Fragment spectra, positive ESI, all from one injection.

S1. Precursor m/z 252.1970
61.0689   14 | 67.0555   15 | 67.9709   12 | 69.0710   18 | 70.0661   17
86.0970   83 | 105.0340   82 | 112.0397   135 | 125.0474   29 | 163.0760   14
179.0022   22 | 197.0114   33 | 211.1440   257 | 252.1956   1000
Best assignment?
No confident match or formula. RT = 4529 s

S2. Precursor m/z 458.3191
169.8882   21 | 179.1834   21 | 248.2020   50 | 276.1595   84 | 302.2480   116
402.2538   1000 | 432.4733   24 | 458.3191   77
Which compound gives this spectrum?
No confident match or formula. RT = 4523 s

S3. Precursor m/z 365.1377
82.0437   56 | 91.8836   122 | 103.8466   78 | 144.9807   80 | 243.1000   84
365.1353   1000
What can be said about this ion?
No confident match or formula. RT = 4535 s

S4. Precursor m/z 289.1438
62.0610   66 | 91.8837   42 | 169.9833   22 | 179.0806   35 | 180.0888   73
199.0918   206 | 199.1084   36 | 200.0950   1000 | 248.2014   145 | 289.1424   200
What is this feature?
Unknown. RT = 4526 s

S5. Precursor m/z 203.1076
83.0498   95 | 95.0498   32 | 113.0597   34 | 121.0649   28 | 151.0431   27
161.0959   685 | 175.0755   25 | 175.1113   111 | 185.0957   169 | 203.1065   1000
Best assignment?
Composition C13H15O2+; not identified further. RT = 4520 s.
Annotated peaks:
  m/z 83.0498 C5H7O+
  m/z 95.0498 C6H7O+
  m/z 113.0597 C6H9O2+
  m/z 121.0649 C8H9O+
  m/z 161.0959 C11H13O+
  m/z 175.1113 C12H15O+
  m/z 185.0957 C13H13O+
  m/z 203.1065 C13H15O2+ (precursor)

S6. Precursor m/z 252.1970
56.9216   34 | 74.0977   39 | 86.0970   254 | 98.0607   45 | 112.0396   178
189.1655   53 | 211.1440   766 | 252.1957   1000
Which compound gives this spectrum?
No confident match or formula. RT = 4533 s

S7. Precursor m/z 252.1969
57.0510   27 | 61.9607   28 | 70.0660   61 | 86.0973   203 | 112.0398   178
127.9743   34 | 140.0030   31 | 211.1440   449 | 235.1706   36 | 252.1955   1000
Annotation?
Unknown. RT = 4517 s

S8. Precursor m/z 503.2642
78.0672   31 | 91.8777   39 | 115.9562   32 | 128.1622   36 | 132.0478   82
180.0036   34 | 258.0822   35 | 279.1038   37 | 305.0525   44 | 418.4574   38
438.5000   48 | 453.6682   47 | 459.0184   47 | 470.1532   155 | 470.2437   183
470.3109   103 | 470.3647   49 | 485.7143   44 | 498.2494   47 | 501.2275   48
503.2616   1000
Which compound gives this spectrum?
Unknown. RT = 4522 s

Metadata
Organism or sample type: Streptomyces coelicolor
MS platform: Diones UltiMate 3000
Study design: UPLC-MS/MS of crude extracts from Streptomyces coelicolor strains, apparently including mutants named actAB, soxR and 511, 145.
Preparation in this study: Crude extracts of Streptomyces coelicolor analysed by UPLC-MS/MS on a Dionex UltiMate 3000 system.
Dataset: Streptomyces data August 2019
Accession: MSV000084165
